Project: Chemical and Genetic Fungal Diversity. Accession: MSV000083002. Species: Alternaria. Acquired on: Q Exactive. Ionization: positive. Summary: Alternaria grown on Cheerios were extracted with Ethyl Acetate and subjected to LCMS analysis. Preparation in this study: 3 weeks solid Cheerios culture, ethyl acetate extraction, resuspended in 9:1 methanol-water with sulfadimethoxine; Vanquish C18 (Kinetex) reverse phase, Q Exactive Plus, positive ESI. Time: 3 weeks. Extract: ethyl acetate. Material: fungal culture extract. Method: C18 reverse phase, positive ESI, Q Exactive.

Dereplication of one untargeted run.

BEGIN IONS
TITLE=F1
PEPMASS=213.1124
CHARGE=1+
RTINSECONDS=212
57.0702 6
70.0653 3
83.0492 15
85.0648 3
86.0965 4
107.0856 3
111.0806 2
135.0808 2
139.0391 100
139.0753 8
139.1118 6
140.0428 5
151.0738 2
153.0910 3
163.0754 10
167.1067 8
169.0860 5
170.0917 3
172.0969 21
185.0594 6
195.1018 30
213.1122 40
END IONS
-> Likely formula C11H16O4 ([M+H]+, ion C11H17O4+).
Peak assignments: 57.0702 C4H9+; 83.0492 C5H7O+; 139.0391 C7H7O3+; 139.0753 C8H11O2+; 139.1118 C9H15O+; 163.0754 C10H11O2+; 167.1067 C10H15O2+; 169.0860 C9H13O3+; 195.1018 C11H15O3+; 213.1122 C11H17O4+ precursor

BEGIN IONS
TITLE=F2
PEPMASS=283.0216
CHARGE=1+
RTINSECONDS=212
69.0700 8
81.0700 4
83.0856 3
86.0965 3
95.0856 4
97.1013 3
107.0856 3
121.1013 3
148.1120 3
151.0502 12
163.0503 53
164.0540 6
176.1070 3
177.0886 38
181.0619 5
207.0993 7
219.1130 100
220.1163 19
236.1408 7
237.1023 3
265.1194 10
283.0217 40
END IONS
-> Unknown.

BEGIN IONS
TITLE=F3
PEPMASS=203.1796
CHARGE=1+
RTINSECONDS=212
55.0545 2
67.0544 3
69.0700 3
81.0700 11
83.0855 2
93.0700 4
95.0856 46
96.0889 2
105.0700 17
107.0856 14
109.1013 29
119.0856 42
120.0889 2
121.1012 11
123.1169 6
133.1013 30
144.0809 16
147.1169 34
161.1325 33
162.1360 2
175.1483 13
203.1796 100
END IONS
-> Ion formula C15H23+; adduct and structure open.
Peak assignments: 55.0545 C4H7+; 67.0544 C5H7+; 69.0700 C5H9+; 81.0700 C6H9+; 83.0855 C6H11+; 93.0700 C7H9+; 95.0856 C7H11+; 105.0700 C8H9+; 107.0856 C8H11+; 109.1013 C8H13+; 119.0856 C9H11+; 121.1012 C9H13+; 123.1169 C9H15+; 133.1013 C10H13+; 147.1169 C11H15+; 161.1325 C12H17+; 175.1483 C13H19+; 203.1796 C15H23+ precursor

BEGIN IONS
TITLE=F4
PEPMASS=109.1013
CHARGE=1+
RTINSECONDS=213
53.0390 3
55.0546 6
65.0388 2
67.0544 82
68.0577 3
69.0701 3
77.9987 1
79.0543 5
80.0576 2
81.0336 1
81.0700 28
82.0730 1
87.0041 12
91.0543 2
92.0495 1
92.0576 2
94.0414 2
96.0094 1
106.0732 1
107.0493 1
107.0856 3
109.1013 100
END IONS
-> Ion formula C8H13+; adduct and structure open.
Peak assignments: 55.0546 C4H7+; 67.0544 C5H7+; 79.0543 C6H7+; 81.0700 C6H9+; 109.1013 C8H13+ precursor

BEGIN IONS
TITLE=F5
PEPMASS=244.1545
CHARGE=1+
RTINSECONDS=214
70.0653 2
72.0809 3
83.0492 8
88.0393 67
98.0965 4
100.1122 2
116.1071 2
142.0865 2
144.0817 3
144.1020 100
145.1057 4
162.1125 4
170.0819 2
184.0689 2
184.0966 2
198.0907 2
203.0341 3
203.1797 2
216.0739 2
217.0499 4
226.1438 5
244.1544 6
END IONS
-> Ion formula C12H22NO4+; adduct and structure open. Likely class: Carboxylic acids and derivatives.
Peak assignments: 83.0492 C5H7O+; 88.0393 C3H6NO2+; 144.1020 C7H14NO2+; 226.1438 C12H20NO3+; 244.1544 C12H22NO4+ precursor

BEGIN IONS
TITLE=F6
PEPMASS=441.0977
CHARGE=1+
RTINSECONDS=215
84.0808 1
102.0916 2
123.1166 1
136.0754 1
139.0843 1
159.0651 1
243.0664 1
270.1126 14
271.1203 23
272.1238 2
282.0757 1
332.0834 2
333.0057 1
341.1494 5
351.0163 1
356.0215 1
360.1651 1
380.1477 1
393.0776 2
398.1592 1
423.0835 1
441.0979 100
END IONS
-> Unassigned.

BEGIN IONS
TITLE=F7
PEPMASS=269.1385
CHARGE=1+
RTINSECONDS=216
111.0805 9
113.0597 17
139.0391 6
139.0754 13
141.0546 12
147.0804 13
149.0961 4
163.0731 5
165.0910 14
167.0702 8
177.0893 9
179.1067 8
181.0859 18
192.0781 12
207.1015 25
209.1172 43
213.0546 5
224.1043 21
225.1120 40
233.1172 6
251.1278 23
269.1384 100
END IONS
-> Ion formula C14H21O5+; adduct and structure open.
Peak assignments: 111.0805 C7H11O+; 113.0597 C6H9O2+; 139.0391 C7H7O3+; 139.0754 C8H11O2+; 141.0546 C7H9O3+; 147.0804 C10H11O+; 149.0961 C10H13O+; 165.0910 C10H13O2+; 167.0702 C9H11O3+; 179.1067 C11H15O2+; 181.0859 C10H13O3+; 192.0781 C11H12O3+•; 207.1015 C12H15O3+; 209.1172 C12H17O3+; 224.1043 C12H16O4+•; 225.1120 C12H17O4+; 233.1172 C14H17O3+; 251.1278 C14H19O4+; 269.1384 C14H21O5+ precursor

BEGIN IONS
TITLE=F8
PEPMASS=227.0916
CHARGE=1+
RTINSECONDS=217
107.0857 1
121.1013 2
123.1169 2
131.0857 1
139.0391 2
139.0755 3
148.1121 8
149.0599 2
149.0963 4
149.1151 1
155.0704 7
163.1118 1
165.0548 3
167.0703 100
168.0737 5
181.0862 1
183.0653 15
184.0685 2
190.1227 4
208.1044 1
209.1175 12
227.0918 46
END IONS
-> Likely formula C11H14O5 ([M+H]+, ion C11H15O5+).
Peak assignments: 149.0963 C10H13O+; 155.0704 C8H11O3+; 167.0703 C9H11O3+; 183.0653 C9H11O4+; 227.0918 C11H15O5+ precursor

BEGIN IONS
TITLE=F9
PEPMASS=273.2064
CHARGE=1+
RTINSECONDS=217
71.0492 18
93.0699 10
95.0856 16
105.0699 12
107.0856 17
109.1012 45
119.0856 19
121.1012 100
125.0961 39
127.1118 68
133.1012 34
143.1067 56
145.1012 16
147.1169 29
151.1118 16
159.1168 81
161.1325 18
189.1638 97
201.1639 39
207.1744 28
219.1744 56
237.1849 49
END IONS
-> Ion formula C15H29O4+; adduct and structure open.
Peak assignments: 71.0492 C4H7O+; 93.0699 C7H9+; 95.0856 C7H11+; 105.0699 C8H9+; 107.0856 C8H11+; 109.1012 C8H13+; 119.0856 C9H11+; 121.1012 C9H13+; 125.0961 C8H13O+; 127.1118 C8H15O+; 133.1012 C10H13+; 143.1067 C8H15O2+; 145.1012 C11H13+; 147.1169 C11H15+; 159.1168 C12H15+; 161.1325 C12H17+; 189.1638 C14H21+; 201.1639 C15H21+; 207.1744 C14H23O+; 219.1744 C15H23O+; 237.1849 C15H25O2+

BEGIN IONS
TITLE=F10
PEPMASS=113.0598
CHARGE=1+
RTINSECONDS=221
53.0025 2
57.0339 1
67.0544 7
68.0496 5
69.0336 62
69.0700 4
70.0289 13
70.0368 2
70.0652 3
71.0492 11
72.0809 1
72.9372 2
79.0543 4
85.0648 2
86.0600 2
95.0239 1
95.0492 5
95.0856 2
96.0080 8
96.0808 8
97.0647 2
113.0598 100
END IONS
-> Ion formula C6H9O2+; adduct and structure open.
Chance of each structure for C6H10O3 [M+H-H2O]+: (Hydroxyethyl)methacrylate, C=C(C)C(=O)OCCO 0.14; something else 0.86
Peak assignments: 67.0544 C5H7+; 69.0336 C4H5O+; 69.0700 C5H9+; 71.0492 C4H7O+; 95.0492 C6H7O+; 113.0598 C6H9O2+ precursor

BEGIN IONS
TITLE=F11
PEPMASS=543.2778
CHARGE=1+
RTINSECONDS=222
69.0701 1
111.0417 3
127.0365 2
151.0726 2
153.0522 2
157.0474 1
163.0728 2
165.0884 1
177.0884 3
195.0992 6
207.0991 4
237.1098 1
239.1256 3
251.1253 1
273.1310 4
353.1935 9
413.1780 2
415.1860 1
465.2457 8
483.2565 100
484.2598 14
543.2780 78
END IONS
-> Likely formula C25H44O11 ([M+Na]+, ion C25H44NaO11+).
Peak assignments: 195.0992 C9H16NaO3+; 207.0991 C10H16NaO3+; 353.1935 C17H30NaO6+; 465.2457 C23H38NaO8+; 483.2565 C23H40NaO9+; 543.2780 C25H44NaO11+ precursor

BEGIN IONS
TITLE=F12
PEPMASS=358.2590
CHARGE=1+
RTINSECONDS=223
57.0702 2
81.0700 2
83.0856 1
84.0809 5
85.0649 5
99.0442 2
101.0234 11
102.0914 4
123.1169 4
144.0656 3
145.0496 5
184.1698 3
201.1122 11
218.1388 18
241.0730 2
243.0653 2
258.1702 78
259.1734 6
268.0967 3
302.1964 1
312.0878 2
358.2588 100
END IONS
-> Likely formula C19H35NO5 ([M+H]+, ion C19H36NO5+).
Chance of each structure for C19H35NO5 [M+H]+: CCCCOC(=O)CCC(=O)OCCN1C(C)(C)CC(O)CC1(C)C (in silico) 0.20; CC(C)COC(=O)CCC(=O)OCCN1C(C)(C)CC(O)CC1(C)C (in silico) 0.03; something else 0.77
Peak assignments: 84.0809 C5H10N+; 85.0649 C5H9O+; 101.0234 C4H5O3+; 102.0914 C5H12NO+; 123.1169 C9H15+; 144.0656 C6H10NO3+; 145.0496 C6H9O4+; 201.1122 C10H17O4+; 218.1388 C10H20NO4+; 258.1702 C13H24NO4+; 358.2588 C19H36NO5+ precursor

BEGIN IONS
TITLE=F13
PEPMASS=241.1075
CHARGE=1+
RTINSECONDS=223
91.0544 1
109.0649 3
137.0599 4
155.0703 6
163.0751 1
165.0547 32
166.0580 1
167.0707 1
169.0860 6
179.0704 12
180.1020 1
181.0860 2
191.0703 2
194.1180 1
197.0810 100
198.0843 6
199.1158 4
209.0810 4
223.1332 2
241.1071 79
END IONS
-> Likely formula C12H16O5 ([M+H]+, ion C12H17O5+).
Chance of each structure for C12H16O5 [M+H]+: COC(=O)C1=C2CCC3(CC2OC1)OCCO3 0.12; COC(=O)C1C(=O)CC2CC3(CC21)OCCO3 0.08; COc1c2c(oc(=O)c1C)C(C)(O)C(C)OC2 (in silico) 0.06; COC(=O)C1=CC(C)CC(=O)C1C1OCCO1 0.06; COC1=CC(=O)OC12CCC1(CC2)OCCO1 0.03; something else 0.65
Peak assignments: 155.0703 C8H11O3+; 165.0547 C9H9O3+; 169.0860 C9H13O3+; 179.0704 C10H11O3+; 197.0810 C10H13O4+; 209.0810 C11H13O4+; 241.1071 C12H17O5+ precursor

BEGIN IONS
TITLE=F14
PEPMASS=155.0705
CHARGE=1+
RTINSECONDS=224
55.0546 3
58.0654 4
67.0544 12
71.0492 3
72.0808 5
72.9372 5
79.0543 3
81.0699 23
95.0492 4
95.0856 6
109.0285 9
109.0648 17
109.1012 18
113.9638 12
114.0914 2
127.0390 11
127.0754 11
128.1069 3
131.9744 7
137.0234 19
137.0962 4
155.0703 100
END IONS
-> Ion formula C8H11O3+; adduct and structure open. May be an in-source fragment.
Peak assignments: 55.0546 C4H7+; 67.0544 C5H7+; 71.0492 C4H7O+; 79.0543 C6H7+; 81.0699 C6H9+; 95.0492 C6H7O+; 109.0285 C6H5O2+; 109.0648 C7H9O+; 127.0390 C6H7O3+; 127.0754 C7H11O2+; 155.0703 C8H11O3+ precursor

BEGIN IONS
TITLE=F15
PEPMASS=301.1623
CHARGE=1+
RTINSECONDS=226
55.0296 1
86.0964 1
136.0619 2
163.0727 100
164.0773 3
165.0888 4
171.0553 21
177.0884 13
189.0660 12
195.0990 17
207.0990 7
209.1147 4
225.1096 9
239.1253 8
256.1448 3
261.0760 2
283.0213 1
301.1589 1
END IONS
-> Likely formula C11H20N6O4 ([M+H]+, ion C11H21N6O4+).
Chance of each structure: COCNc1nc(N(CO)COC)nc(N(CO)COC)n1 as [M+H-H2O]+ 0.18; COCNc1nc(NC(C)=O)nc(N(COC)COC)n1 as [M+H]+ 0.07; COCN(CO)c1nc(NCO)nc(N(COC)COC)n1 as [M+H-H2O]+ 0.06; COCNc1nc(N(C)COC)nc(N(C=O)COC)n1 as [M+H]+ 0.04; something else 0.65
Peak assignments: 163.0727 C6H7N6+; 165.0888 C6H9N6+; 195.0990 C7H11N6O+; 207.0990 C8H11N6O+; 209.1147 C8H13N6O+; 225.1096 C8H13N6O2+; 239.1253 C9H15N6O2+; 301.1589 C11H21N6O4+ precursor

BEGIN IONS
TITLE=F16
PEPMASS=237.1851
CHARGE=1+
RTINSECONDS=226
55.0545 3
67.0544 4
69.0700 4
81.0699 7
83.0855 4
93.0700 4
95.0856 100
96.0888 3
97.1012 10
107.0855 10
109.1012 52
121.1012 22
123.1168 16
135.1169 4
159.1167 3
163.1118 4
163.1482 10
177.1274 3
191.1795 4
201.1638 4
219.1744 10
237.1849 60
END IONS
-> Ion formula C15H25O2+; adduct and structure open.
Peak assignments: 67.0544 C5H7+; 69.0700 C5H9+; 81.0699 C6H9+; 95.0856 C7H11+; 97.1012 C7H13+; 107.0855 C8H11+; 109.1012 C8H13+; 121.1012 C9H13+; 123.1168 C9H15+; 135.1169 C10H15+; 163.1482 C12H19+; 191.1795 C14H23+; 201.1638 C15H21+; 219.1744 C15H23O+; 237.1849 C15H25O2+ precursor

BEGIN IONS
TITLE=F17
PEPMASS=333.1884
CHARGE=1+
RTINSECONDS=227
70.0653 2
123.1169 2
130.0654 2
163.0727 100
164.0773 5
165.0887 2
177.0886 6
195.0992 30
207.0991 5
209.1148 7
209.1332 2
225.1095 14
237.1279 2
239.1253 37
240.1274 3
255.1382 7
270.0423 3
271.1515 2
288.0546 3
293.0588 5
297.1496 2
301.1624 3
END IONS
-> Likely formula C12H24N6O5 ([M+H]+, ion C12H25N6O5+).
Chance of each structure for C12H24N6O5 [M+H]+: COCN(COC)c1nc(NCO)nc(N(COC)COC)n1 0.47; COCNc1nc(N(CO)COC)nc(N(COC)COC)n1 0.30; something else 0.23
Peak assignments: 163.0727 C6H7N6+; 177.0886 C7H9N6+; 239.1253 C9H15N6O2+

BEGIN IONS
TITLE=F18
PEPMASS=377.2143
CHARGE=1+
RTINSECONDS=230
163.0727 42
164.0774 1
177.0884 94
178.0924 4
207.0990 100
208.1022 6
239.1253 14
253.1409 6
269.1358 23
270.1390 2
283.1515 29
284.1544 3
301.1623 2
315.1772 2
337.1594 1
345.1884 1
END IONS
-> Level 2: C14H28N6O6 | [M+H]+ | COCN(CO)c1nc(N(COC)COC)nc(N(COC)COC)n1.
Peak assignments: 163.0727 C6H7N6+; 177.0884 C7H9N6+; 207.0990 C8H11N6O+; 269.1358 C12H19N3O4+•; 283.1515 C11H19N6O3+; 301.1623 C11H21N6O4+

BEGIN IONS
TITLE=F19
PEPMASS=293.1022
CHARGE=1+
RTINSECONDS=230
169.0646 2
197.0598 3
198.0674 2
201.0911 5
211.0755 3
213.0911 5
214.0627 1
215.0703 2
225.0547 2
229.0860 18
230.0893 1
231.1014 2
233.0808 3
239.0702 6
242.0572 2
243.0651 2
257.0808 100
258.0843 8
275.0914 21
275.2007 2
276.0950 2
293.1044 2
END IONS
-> [M+H]+ of Altenuene (C15H16O6); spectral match. COc1cc(O)c2c(c1)C1=CC(O)C(O)CC1(C)OC2=O.
Peak assignments: 169.0646 C12H9O+; 197.0598 C13H9O2+; 201.0911 C13H13O2+; 211.0755 C14H11O2+; 213.0911 C14H13O2+; 215.0703 C13H11O3+; 225.0547 C14H9O3+; 229.0860 C14H13O3+; 231.1014 C14H15O3+; 239.0702 C15H11O3+; 257.0808 C15H13O4+; 275.0914 C15H15O5+; 293.1044 C15H17O6+ precursor

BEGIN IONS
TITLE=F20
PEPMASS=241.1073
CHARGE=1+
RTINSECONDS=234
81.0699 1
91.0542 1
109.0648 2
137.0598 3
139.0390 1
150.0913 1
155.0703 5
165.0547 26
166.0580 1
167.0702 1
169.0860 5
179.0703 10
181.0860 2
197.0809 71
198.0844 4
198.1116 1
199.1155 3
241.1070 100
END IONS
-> Likely formula C12H16O5 ([M+H]+, ion C12H17O5+).
Chance of each structure for C12H16O5 [M+H]+: COC(=O)C1=C2CCC3(CC2OC1)OCCO3 0.12; COC(=O)C1C(=O)CC2CC3(CC21)OCCO3 0.08; COc1c2c(oc(=O)c1C)C(C)(O)C(C)OC2 (in silico) 0.06; COC(=O)C1=CC(C)CC(=O)C1C1OCCO1 0.06; COC1=CC(=O)OC12CCC1(CC2)OCCO1 0.03; something else 0.65
Peak assignments: 137.0598 C8H9O2+; 155.0703 C8H11O3+; 165.0547 C9H9O3+; 169.0860 C9H13O3+; 179.0703 C10H11O3+; 197.0809 C10H13O4+; 241.1070 C12H17O5+ precursor
